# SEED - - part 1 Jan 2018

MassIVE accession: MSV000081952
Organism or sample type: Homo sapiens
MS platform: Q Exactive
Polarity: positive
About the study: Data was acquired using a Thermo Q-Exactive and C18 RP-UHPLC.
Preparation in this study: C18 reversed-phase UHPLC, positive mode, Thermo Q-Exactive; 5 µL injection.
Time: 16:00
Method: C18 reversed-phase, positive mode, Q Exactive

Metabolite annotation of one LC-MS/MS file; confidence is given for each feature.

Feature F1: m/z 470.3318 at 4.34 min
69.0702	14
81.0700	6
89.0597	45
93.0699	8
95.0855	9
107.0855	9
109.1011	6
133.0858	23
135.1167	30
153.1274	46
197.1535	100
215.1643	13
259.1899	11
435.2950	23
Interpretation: C22H48NO9+; most likely C22H44O9 as [M+NH4]+. No structure assigned.
Assigned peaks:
  m/z 69.0702 C5H9+
  m/z 81.0700 C6H9+
  m/z 89.0597 C4H9O2+
  m/z 93.0699 C7H9+
  m/z 95.0855 C7H11+
  m/z 107.0855 C8H11+
  m/z 109.1011 C8H13+
  m/z 133.0858 C6H13O3+
  m/z 135.1167 C10H15+
  m/z 153.1274 C10H17O+
  m/z 197.1535 C12H21O2+
  m/z 215.1643 C12H23O3+
  m/z 435.2950 C22H43O8+ (loss of H2O + NH3)
Structure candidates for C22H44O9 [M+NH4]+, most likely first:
  O=C(CCCCCCCCCO)OCCOCCOCCOCCOCCOCCO (in silico) 0.12
  other 0.88

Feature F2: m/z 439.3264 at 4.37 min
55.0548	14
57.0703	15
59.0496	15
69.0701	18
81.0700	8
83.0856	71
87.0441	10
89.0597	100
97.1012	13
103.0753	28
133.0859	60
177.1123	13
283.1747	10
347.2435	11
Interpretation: C22H47O8+; most likely C22H46O8 as [M+H]+. No structure assigned. Likely class: Organooxygen compounds.
Assigned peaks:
  m/z 55.0548 C4H7+
  m/z 57.0703 C4H9+
  m/z 59.0496 C3H7O+
  m/z 69.0701 C5H9+
  m/z 81.0700 C6H9+
  m/z 83.0856 C6H11+
  m/z 87.0441 C4H7O2+
  m/z 89.0597 C4H9O2+
  m/z 97.1012 C7H13+
  m/z 103.0753 C5H11O2+
  m/z 133.0859 C6H13O3+
  m/z 177.1123 C8H17O4+
  m/z 283.1747 C12H27O7+ (loss of C10H20O)
Structure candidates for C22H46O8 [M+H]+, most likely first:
  OCCCCCCCCCCOCCOCCOCCOCCOCCOCCO (in silico) 0.09
  CCCCCCCCC(O)COCCOCCOCCOCCOCCOCCO 0.09
  other 0.82

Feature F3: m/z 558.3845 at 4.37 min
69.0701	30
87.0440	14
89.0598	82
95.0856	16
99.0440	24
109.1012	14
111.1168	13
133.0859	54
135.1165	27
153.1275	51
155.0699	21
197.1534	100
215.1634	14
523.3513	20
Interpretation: C26H56NO11+; most likely C26H52O11 as [M+NH4]+. No structure assigned.
Assigned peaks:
  m/z 69.0701 C5H9+
  m/z 87.0440 C4H7O2+
  m/z 89.0598 C4H9O2+
  m/z 95.0856 C7H11+
  m/z 99.0440 C5H7O2+
  m/z 109.1012 C8H13+
  m/z 111.1168 C8H15+
  m/z 133.0859 C6H13O3+
  m/z 135.1165 C10H15+
  m/z 153.1275 C10H17O+
  m/z 155.0699 C8H11O3+
  m/z 197.1534 C12H21O2+
  m/z 215.1634 C12H23O3+
Structure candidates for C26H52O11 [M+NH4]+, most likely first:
  O=C(CCCCCCCCCO)OCCOCCOCCOCCOCCOCCOCCOCCO (in silico) 0.14
  other 0.86

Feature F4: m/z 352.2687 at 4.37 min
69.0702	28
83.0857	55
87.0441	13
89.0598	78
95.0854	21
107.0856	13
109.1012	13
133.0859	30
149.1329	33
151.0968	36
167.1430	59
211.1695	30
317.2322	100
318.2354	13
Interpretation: C17H38NO6+; most likely C17H34O6 as [M+NH4]+. No structure assigned. Likely class: Fatty Acyls.
Assigned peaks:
  m/z 69.0702 C5H9+
  m/z 83.0857 C6H11+
  m/z 87.0441 C4H7O2+
  m/z 89.0598 C4H9O2+
  m/z 95.0854 C7H11+
  m/z 107.0856 C8H11+
  m/z 109.1012 C8H13+
  m/z 133.0859 C6H13O3+
  m/z 149.1329 C11H17+
  m/z 151.0968 C6H15O4+
  m/z 167.1430 C11H19O+ (loss of C6H19NO5)
  m/z 317.2322 C17H33O5+ (loss of H2O + NH3)
Structure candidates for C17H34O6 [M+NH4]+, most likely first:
  O=C(CCCCCCCCCCO)OCCOCCOCCO (in silico) 0.12
  other 0.88

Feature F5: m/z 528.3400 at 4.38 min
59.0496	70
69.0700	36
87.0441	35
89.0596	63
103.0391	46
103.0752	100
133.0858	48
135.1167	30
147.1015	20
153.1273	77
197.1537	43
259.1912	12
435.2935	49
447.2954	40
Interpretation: C24H50NO11+; most likely C24H46O11 as [M+NH4]+. No structure assigned.
Assigned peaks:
  m/z 59.0496 C3H7O+
  m/z 69.0700 C5H9+
  m/z 87.0441 C4H7O2+
  m/z 89.0596 C4H9O2+
  m/z 103.0391 C4H7O3+
  m/z 103.0752 C5H11O2+
  m/z 133.0858 C6H13O3+
  m/z 135.1167 C10H15+
  m/z 147.1015 C7H15O3+
  m/z 153.1273 C10H17O+
  m/z 197.1537 C12H21O2+
  m/z 259.1912 C14H27O4+
  m/z 435.2935 C22H43O8+ (loss of C2H7NO3)
  m/z 447.2954 C23H43O8+ (loss of CH7NO3)

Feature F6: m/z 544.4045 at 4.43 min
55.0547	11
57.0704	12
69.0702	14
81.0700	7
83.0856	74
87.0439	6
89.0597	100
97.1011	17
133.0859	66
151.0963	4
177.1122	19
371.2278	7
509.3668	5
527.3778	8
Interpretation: C26H58NO10+; most likely C26H54O10 as [M+NH4]+. No structure assigned.
Assigned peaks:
  m/z 55.0547 C4H7+
  m/z 57.0704 C4H9+
  m/z 69.0702 C5H9+
  m/z 81.0700 C6H9+
  m/z 83.0856 C6H11+
  m/z 87.0439 C4H7O2+
  m/z 89.0597 C4H9O2+
  m/z 97.1011 C7H13+
  m/z 133.0859 C6H13O3+
  m/z 151.0963 C6H15O4+
  m/z 177.1122 C8H17O4+
  m/z 371.2278 C16H35O9+ (loss of C10H23NO)
  m/z 509.3668 C26H53O9+ (loss of H2O + NH3)
  m/z 527.3778 C26H55O10+ (loss of NH3)
Structure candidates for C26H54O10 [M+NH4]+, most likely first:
  CCCCCCCCC(O)COCCOCCOCCOCCOCCOCCOCCOCCO 0.34
  OCCCCCCCCCCOCCOCCOCCOCCOCCOCCOCCOCCO (in silico) 0.05
  other 0.61

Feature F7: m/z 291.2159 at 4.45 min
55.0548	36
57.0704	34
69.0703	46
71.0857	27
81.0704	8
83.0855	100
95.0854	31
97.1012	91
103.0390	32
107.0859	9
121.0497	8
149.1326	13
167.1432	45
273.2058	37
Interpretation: C15H31O5+; most likely C15H30O5 as [M+H]+. No structure assigned.
Assigned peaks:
  m/z 55.0548 C4H7+
  m/z 57.0704 C4H9+
  m/z 69.0703 C5H9+
  m/z 71.0857 C5H11+
  m/z 81.0704 C6H9+
  m/z 83.0855 C6H11+
  m/z 95.0854 C7H11+ (loss of C8H20O5)
  m/z 97.1012 C7H13+ (loss of C8H18O5)
  m/z 103.0390 C4H7O3+ (loss of C11H24O2)
  m/z 107.0859 C8H11+ (loss of C7H20O5)
  m/z 121.0497 C4H9O4+ (loss of C11H22O)
  m/z 149.1326 C11H17+ (loss of C4H14O5)
  m/z 273.2058 C15H29O4+ (loss of H2O)

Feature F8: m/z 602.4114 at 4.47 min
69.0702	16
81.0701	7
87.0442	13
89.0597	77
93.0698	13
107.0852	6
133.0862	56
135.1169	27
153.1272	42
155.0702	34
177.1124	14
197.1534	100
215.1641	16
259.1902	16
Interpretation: C28H60NO12+; most likely C28H56O12 as [M+NH4]+. No structure assigned.
Assigned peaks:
  m/z 69.0702 C5H9+
  m/z 81.0701 C6H9+
  m/z 87.0442 C4H7O2+
  m/z 89.0597 C4H9O2+
  m/z 93.0698 C7H9+
  m/z 107.0852 C8H11+
  m/z 133.0862 C6H13O3+
  m/z 135.1169 C10H15+
  m/z 153.1272 C10H17O+
  m/z 155.0702 C8H11O3+
  m/z 177.1124 C8H17O4+
  m/z 197.1534 C12H21O2+
  m/z 215.1641 C12H23O3+
  m/z 259.1902 C14H27O4+

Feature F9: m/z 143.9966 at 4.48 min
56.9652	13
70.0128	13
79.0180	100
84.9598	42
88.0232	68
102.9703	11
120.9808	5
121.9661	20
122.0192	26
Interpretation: No annotation.

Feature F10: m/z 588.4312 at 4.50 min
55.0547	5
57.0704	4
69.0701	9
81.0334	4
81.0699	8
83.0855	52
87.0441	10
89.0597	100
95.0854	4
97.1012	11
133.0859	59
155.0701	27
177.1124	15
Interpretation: C28H62NO11+; most likely C28H58O11 as [M+NH4]+. No structure assigned.
Assigned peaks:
  m/z 55.0547 C4H7+
  m/z 57.0704 C4H9+
  m/z 69.0701 C5H9+
  m/z 81.0334 C5H5O+
  m/z 81.0699 C6H9+
  m/z 83.0855 C6H11+
  m/z 87.0441 C4H7O2+
  m/z 89.0597 C4H9O2+
  m/z 95.0854 C7H11+
  m/z 97.1012 C7H13+
  m/z 133.0859 C6H13O3+
  m/z 155.0701 C8H11O3+
  m/z 177.1124 C8H17O4+
Structure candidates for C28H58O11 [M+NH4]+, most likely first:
  CCCCCCCCC(O)COCCOCCOCCOCCOCCOCCOCCOCCOCCO 0.25
  OCCCCCCCCCCOCCOCCOCCOCCOCCOCCOCCOCCOCCO (in silico) 0.09
  other 0.66

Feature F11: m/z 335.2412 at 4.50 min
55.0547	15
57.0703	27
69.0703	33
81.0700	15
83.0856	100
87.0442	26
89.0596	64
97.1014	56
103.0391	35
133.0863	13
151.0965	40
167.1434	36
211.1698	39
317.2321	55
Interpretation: C17H35O6+ fits the precursor and fragments; [M+H]+ of C17H34O6. Structure not assigned.
Assigned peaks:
  m/z 55.0547 C4H7+
  m/z 57.0703 C4H9+
  m/z 69.0703 C5H9+
  m/z 81.0700 C6H9+
  m/z 83.0856 C6H11+
  m/z 87.0442 C4H7O2+
  m/z 89.0596 C4H9O2+
  m/z 97.1014 C7H13+
  m/z 103.0391 C4H7O3+
  m/z 133.0863 C6H13O3+
  m/z 151.0965 C6H15O4+ (loss of C11H20O2)
  m/z 167.1434 C11H19O+ (loss of C6H16O5)
  m/z 317.2321 C17H33O5+ (loss of H2O)

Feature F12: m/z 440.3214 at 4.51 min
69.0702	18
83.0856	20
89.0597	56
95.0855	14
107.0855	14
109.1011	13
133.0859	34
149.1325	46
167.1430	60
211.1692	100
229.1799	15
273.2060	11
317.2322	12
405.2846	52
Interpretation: C21H46NO8+; most likely C21H42O8 as [M+NH4]+. No structure assigned.
Assigned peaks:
  m/z 69.0702 C5H9+
  m/z 83.0856 C6H11+
  m/z 89.0597 C4H9O2+
  m/z 95.0855 C7H11+
  m/z 107.0855 C8H11+
  m/z 109.1011 C8H13+
  m/z 133.0859 C6H13O3+
  m/z 149.1325 C11H17+
  m/z 167.1430 C11H19O+
  m/z 211.1692 C13H23O2+
  m/z 229.1799 C13H25O3+
  m/z 405.2846 C21H41O7+ (loss of H2O + NH3)

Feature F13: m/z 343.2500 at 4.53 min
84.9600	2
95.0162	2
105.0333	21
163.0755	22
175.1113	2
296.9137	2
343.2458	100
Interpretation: Unknown.

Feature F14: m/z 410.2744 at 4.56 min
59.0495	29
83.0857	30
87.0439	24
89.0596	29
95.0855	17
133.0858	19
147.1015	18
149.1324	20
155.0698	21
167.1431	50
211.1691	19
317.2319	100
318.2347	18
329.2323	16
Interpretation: C19H40NO8+; most likely C19H36O8 as [M+NH4]+. No structure assigned.
Assigned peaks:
  m/z 59.0495 C3H7O+
  m/z 83.0857 C6H11+
  m/z 87.0439 C4H7O2+
  m/z 89.0596 C4H9O2+
  m/z 95.0855 C7H11+
  m/z 133.0858 C6H13O3+
  m/z 147.1015 C7H15O3+
  m/z 149.1324 C11H17+
  m/z 155.0698 C8H11O3+
  m/z 167.1431 C11H19O+
  m/z 211.1691 C13H23O2+ (loss of C6H17NO6)
  m/z 317.2319 C17H33O5+ (loss of C2H7NO3)
  m/z 329.2323 C18H33O5+ (loss of CH7NO3)

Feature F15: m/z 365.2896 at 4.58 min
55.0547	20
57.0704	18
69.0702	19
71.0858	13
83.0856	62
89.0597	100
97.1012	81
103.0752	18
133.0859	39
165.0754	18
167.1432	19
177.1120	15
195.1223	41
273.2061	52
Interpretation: C19H41O6+; most likely C19H40O6 as [M+H]+. No structure assigned.
Assigned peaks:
  m/z 55.0547 C4H7+
  m/z 57.0704 C4H9+
  m/z 69.0702 C5H9+
  m/z 71.0858 C5H11+
  m/z 83.0856 C6H11+
  m/z 89.0597 C4H9O2+
  m/z 97.1012 C7H13+
  m/z 103.0752 C5H11O2+
  m/z 133.0859 C6H13O3+
  m/z 165.0754 C6H13O5+
  m/z 167.1432 C11H19O+ (loss of C8H22O5)
  m/z 177.1120 C8H17O4+ (loss of C11H24O2)
  m/z 195.1223 C8H19O5+ (loss of C11H22O)
Structure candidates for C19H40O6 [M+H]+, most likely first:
  CCCCCCCCCC(O)COCCOCCOCCOCCO 0.16
  OCCCCCCCCCCCOCCOCCOCCOCCO (in silico) 0.04
  other 0.80

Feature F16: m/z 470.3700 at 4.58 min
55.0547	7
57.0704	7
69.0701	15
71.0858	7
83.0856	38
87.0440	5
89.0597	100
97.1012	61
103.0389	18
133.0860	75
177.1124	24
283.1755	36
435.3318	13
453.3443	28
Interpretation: C23H52NO8+; most likely C23H48O8 as [M+NH4]+. No structure assigned.
Assigned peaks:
  m/z 55.0547 C4H7+
  m/z 57.0704 C4H9+
  m/z 69.0701 C5H9+
  m/z 71.0858 C5H11+
  m/z 83.0856 C6H11+
  m/z 87.0440 C4H7O2+
  m/z 89.0597 C4H9O2+
  m/z 97.1012 C7H13+
  m/z 103.0389 C4H7O3+
  m/z 133.0860 C6H13O3+
  m/z 177.1124 C8H17O4+
  m/z 283.1755 C12H27O7+ (loss of C11H25NO)
  m/z 435.3318 C23H47O7+ (loss of H2O + NH3)
Structure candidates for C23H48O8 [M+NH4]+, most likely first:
  CCCCCCCCCC(O)COCCOCCOCCOCCOCCOCCO 0.26
  OCCCCCCCCCCCOCCOCCOCCOCCOCCOCCO (in silico) 0.09
  other 0.65

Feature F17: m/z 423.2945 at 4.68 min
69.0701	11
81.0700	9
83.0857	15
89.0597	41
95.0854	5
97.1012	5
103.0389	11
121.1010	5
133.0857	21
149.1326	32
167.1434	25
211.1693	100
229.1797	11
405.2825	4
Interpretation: C21H43O8+; most likely C21H42O8 as [M+H]+. No structure assigned. Likely class: Fatty Acyls.
Assigned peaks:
  m/z 69.0701 C5H9+
  m/z 81.0700 C6H9+
  m/z 83.0857 C6H11+
  m/z 89.0597 C4H9O2+
  m/z 95.0854 C7H11+
  m/z 97.1012 C7H13+
  m/z 103.0389 C4H7O3+
  m/z 121.1010 C9H13+
  m/z 133.0857 C6H13O3+
  m/z 149.1326 C11H17+
  m/z 167.1434 C11H19O+
  m/z 211.1693 C13H23O2+
  m/z 229.1797 C13H25O3+ (loss of C8H18O5)
Structure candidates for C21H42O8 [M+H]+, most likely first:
  O=C(CCCCCCCCCCO)OCCOCCOCCOCCOCCO (in silico) 0.10
  other 0.90

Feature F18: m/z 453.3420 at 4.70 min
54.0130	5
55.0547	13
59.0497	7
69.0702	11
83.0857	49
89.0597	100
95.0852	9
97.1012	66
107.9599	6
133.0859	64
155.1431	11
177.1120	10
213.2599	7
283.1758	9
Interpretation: C23H49O8+; most likely C23H48O8 as [M+H]+. No structure assigned.
Assigned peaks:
  m/z 55.0547 C4H7+
  m/z 59.0497 C3H7O+
  m/z 69.0702 C5H9+
  m/z 83.0857 C6H11+
  m/z 89.0597 C4H9O2+
  m/z 95.0852 C7H11+
  m/z 97.1012 C7H13+
  m/z 133.0859 C6H13O3+
  m/z 155.1431 C10H19O+
  m/z 177.1120 C8H17O4+
  m/z 283.1758 C12H27O7+ (loss of C11H22O)
Structure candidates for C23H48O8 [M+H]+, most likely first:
  OCCCCCCCCCCCOCCOCCOCCOCCOCCOCCO (in silico) 0.11
  CCCCCCCCCC(O)COCCOCCOCCOCCOCCOCCO 0.05
  other 0.84

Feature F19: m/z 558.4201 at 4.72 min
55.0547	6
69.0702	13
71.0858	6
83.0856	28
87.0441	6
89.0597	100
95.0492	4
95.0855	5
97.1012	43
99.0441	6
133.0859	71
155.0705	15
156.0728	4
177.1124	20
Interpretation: C27H60NO10+; most likely C27H56O10 as [M+NH4]+. No structure assigned. Likely class: Organooxygen compounds.
Assigned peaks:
  m/z 55.0547 C4H7+
  m/z 69.0702 C5H9+
  m/z 71.0858 C5H11+
  m/z 83.0856 C6H11+
  m/z 87.0441 C4H7O2+
  m/z 89.0597 C4H9O2+
  m/z 95.0492 C6H7O+
  m/z 95.0855 C7H11+
  m/z 97.1012 C7H13+
  m/z 99.0441 C5H7O2+
  m/z 133.0859 C6H13O3+
  m/z 155.0705 C8H11O3+
  m/z 177.1124 C8H17O4+
Structure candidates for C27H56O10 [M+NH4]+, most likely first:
  OCCCCCCCCCCCOCCOCCOCCOCCOCCOCCOCCOCCO (in silico) 0.09
  CCCCCCCCCC(O)COCCOCCOCCOCCOCCOCCOCCOCCO 0.06
  other 0.85

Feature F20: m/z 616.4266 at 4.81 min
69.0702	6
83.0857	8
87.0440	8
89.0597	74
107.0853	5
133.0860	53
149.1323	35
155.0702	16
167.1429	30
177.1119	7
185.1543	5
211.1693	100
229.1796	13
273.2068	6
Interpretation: C29H62NO12+; most likely C29H58O12 as [M+NH4]+. No structure assigned.
Assigned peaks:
  m/z 69.0702 C5H9+
  m/z 83.0857 C6H11+
  m/z 87.0440 C4H7O2+
  m/z 89.0597 C4H9O2+
  m/z 107.0853 C8H11+
  m/z 133.0860 C6H13O3+
  m/z 149.1323 C11H17+
  m/z 155.0702 C8H11O3+
  m/z 167.1429 C11H19O+
  m/z 177.1119 C8H17O4+
  m/z 185.1543 C11H21O2+
  m/z 211.1693 C13H23O2+
  m/z 229.1796 C13H25O3+
  m/z 273.2068 C15H29O4+

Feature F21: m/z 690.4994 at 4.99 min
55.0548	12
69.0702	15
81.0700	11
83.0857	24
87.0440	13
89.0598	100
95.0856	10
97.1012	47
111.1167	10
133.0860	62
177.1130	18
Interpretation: C33H72NO13+; most likely C33H68O13 as [M+NH4]+. No structure assigned. Likely class: Organooxygen compounds.
Assigned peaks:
  m/z 55.0548 C4H7+
  m/z 69.0702 C5H9+
  m/z 81.0700 C6H9+
  m/z 83.0857 C6H11+
  m/z 87.0440 C4H7O2+
  m/z 89.0598 C4H9O2+
  m/z 95.0856 C7H11+
  m/z 97.1012 C7H13+
  m/z 111.1167 C8H15+
  m/z 133.0860 C6H13O3+
  m/z 177.1130 C8H17O4+
Structure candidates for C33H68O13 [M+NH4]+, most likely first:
  OCCCCCCCCCCCOCCOCCOCCOCCOCCOCCOCCOCCOCCOCCOCCO (in silico) 0.11
  other 0.89

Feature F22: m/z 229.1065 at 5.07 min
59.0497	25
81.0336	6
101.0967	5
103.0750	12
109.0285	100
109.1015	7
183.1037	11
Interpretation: Composition C11H17O5+; not identified further.
Assigned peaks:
  m/z 59.0497 C3H7O+ (loss of C8H10O4)
  m/z 81.0336 C5H5O+ (loss of C6H12O4)
  m/z 101.0967 C6H13O+ (loss of C5H4O4)
  m/z 103.0750 C5H11O2+ (loss of C6H6O3)
  m/z 109.0285 C6H5O2+ (loss of C5H12O3)
  m/z 109.1015 C8H13+ (loss of C3H4O5)

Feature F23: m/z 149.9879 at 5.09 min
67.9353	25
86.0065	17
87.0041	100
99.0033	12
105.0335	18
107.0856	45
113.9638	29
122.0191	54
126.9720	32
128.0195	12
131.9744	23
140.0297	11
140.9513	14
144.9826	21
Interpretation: Not annotated.

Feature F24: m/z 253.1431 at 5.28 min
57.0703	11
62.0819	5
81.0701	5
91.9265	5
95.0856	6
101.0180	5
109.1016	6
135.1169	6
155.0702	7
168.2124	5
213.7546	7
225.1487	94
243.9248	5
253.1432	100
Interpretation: C14H21O4+; most likely C14H20O4 as [M+H]+. No structure assigned.
Assigned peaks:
  m/z 57.0703 C4H9+ (loss of C10H12O4)
  m/z 81.0701 C6H9+ (loss of C8H12O4)
  m/z 95.0856 C7H11+ (loss of C7H10O4)
  m/z 109.1016 C8H13+ (loss of C6H8O4)
  m/z 135.1169 C10H15+ (loss of C4H6O4)
  m/z 155.0702 C8H11O3+ (loss of C6H10O)
  m/z 225.1487 C13H21O3+ (loss of CO)
  m/z 253.1432 C14H21O4+ precursor
Structure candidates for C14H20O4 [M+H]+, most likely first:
  CCCCCCCc1cc(OC)c(C=O)c(=O)o1 (in silico) 0.08
  3,5-ditert-butyl-4-hydroxy-6-oxopyran-2-carbaldehyde, CC(C)(C)c1c(C=O)oc(=O)c(C(C)(C)C)c1O 0.04
  other 0.88

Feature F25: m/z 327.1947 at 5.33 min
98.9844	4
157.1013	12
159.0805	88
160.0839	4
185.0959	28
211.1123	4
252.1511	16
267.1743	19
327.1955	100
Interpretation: Tentative composition C21H27O3+.
Assigned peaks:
  m/z 157.1013 C12H13+ (loss of C9H14O3)
  m/z 159.0805 C11H11O+ (loss of C10H16O2)
  m/z 185.0959 C13H13O+ (loss of C8H14O2)
  m/z 211.1123 C15H15O+ (loss of C6H12O2)
  m/z 252.1511 C18H20O+•
  m/z 267.1743 C19H23O+ (loss of C2H4O2)
  m/z 327.1955 C21H27O3+ precursor

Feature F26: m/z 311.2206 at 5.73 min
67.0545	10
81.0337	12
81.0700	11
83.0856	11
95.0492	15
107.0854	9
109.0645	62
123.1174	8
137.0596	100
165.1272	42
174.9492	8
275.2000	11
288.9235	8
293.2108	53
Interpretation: Composition C18H31O4+; not identified further.
Assigned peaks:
  m/z 67.0545 C5H7+
  m/z 81.0337 C5H5O+
  m/z 81.0700 C6H9+
  m/z 83.0856 C6H11+
  m/z 95.0492 C6H7O+
  m/z 107.0854 C8H11+
  m/z 109.0645 C7H9O+
  m/z 123.1174 C9H15+ (loss of C9H16O4)
  m/z 137.0596 C8H9O2+ (loss of C10H22O2)
  m/z 165.1272 C11H17O+ (loss of C7H14O3)
  m/z 275.2000 C18H27O2+ (loss of 2 H2O)
  m/z 293.2108 C18H29O3+ (loss of H2O)

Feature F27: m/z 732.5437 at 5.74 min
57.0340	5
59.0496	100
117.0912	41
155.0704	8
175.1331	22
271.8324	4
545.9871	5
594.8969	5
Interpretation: Best structure, with high confidence: PPG (12), CC(O)COC(C)COC(C)COC(C)COC(C)COC(C)COC(C)COC(C)COC(C)COC(C)COC(C)COC(C)CO (C36H74O13, [M+NH4]+). Likely class: Organooxygen compounds.
Assigned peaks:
  m/z 57.0340 C3H5O+
  m/z 59.0496 C3H7O+
  m/z 117.0912 C6H13O2+
  m/z 155.0704 C8H11O3+
  m/z 175.1331 C9H19O3+
Structure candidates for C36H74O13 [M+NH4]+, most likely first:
  PPG (12), CC(O)COC(C)COC(C)COC(C)COC(C)COC(C)COC(C)COC(C)COC(C)COC(C)COC(C)COC(C)CO 0.93
  other 0.07

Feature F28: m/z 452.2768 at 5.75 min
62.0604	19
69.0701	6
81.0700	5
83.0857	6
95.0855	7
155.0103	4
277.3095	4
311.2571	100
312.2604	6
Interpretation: lysophosphatidylethanolamine; LPE 16:1; C21H42NO7P; [M+H]+. The chain is known only by its carbons and double bonds.
Assigned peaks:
  m/z 62.0604 C2H8NO+
  m/z 69.0701 C5H9+
  m/z 81.0700 C6H9+
  m/z 83.0857 C6H11+
  m/z 95.0855 C7H11+
  m/z 155.0103 C3H8O5P+
  m/z 311.2571 C19H35O3+ (loss of C2H8NO4P)

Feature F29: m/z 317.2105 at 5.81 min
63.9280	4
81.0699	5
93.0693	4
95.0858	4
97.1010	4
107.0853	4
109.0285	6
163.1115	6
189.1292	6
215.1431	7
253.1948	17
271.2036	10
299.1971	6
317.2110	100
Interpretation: Composition C20H29O3+; not identified further.
Assigned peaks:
  m/z 81.0699 C6H9+
  m/z 93.0693 C7H9+
  m/z 95.0858 C7H11+
  m/z 97.1010 C7H13+
  m/z 107.0853 C8H11+
  m/z 109.0285 C6H5O2+
  m/z 163.1115 C11H15O+ (loss of C9H14O2)
  m/z 215.1431 C15H19O+ (loss of C5H10O2)
  m/z 253.1948 C19H25+ (loss of CH2O2 + H2O)
  m/z 317.2110 C20H29O3+ precursor
Structure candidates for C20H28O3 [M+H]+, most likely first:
  7-oxo-13-epi-pimara-8,15-dien-18-oic acid, C=CC1(C)CCC2=C(C1)C(=O)CC1C(C)(C(=O)O)CCCC21C 0.08
  Rosenonolactone, C=CC1(C)CCC2(C)C(C1)C(=O)CC1C3(C)CCCC12OC3=O 0.03
  other 0.89

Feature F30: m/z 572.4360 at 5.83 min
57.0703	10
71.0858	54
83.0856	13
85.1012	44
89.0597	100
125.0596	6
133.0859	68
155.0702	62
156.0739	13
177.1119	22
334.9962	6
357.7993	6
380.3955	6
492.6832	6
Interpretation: C28H62NO10+; most likely C28H58O10 as [M+NH4]+. No structure assigned. Likely class: Organooxygen compounds.
Assigned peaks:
  m/z 57.0703 C4H9+
  m/z 71.0858 C5H11+
  m/z 83.0856 C6H11+
  m/z 85.1012 C6H13+
  m/z 89.0597 C4H9O2+
  m/z 125.0596 C7H9O2+
  m/z 133.0859 C6H13O3+
  m/z 155.0702 C8H11O3+
  m/z 177.1119 C8H17O4+
Structure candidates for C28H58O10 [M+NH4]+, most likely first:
  CCCCCCCCCCOCCOCCOCCOCCOCCOCCOCCOCCOCCO 0.53
  CC(C)CCCCCCCOCCOCCOCCOCCOCCOCCOCCOCCOCCO 0.04
  other 0.43

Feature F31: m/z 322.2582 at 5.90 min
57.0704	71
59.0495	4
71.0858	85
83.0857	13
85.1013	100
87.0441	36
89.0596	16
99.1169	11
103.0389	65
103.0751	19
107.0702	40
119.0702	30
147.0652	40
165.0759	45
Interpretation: C16H36NO5+; most likely C16H32O5 as [M+NH4]+. No structure assigned.
Assigned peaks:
  m/z 57.0704 C4H9+
  m/z 59.0495 C3H7O+
  m/z 71.0858 C5H11+
  m/z 83.0857 C6H11+
  m/z 85.1013 C6H13+
  m/z 87.0441 C4H7O2+
  m/z 89.0596 C4H9O2+
  m/z 99.1169 C7H15+
  m/z 103.0389 C4H7O3+
  m/z 103.0751 C5H11O2+
  m/z 107.0702 C4H11O3+
  m/z 119.0702 C5H11O3+
  m/z 147.0652 C6H11O4+ (loss of C10H25NO)
  m/z 165.0759 C6H13O5+ (loss of C10H23N)
Structure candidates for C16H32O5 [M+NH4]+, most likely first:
  2-[2-(2-decoxyethoxy)ethoxy]acetic acid, CCCCCCCCCCOCCOCCOCC(=O)O (in silico) 0.13
  other 0.87

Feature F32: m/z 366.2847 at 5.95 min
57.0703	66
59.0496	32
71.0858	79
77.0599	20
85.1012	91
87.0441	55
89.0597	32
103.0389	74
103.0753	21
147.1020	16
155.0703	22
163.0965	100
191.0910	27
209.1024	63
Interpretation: C18H40NO6+; most likely C18H36O6 as [M+NH4]+. No structure assigned. Likely class: Carboxylic acids and derivatives.
Assigned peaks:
  m/z 57.0703 C4H9+
  m/z 59.0496 C3H7O+
  m/z 71.0858 C5H11+
  m/z 77.0599 C3H9O2+
  m/z 85.1012 C6H13+
  m/z 87.0441 C4H7O2+
  m/z 89.0597 C4H9O2+
  m/z 103.0389 C4H7O3+
  m/z 103.0753 C5H11O2+
  m/z 147.1020 C7H15O3+
  m/z 155.0703 C8H11O3+
  m/z 163.0965 C7H15O4+
  m/z 191.0910 C8H15O5+ (loss of C10H25NO)
  m/z 209.1024 C8H17O6+ (loss of C10H23N)
Structure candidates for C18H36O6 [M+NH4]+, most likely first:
  2-[2-[2-(2-decoxyethoxy)ethoxy]ethoxy]acetic acid, CCCCCCCCCCOCCOCCOCCOCC(=O)O 0.44
  other 0.56

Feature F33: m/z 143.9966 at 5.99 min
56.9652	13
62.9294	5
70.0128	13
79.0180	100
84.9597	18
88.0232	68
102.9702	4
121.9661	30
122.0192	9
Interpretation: Unassigned.
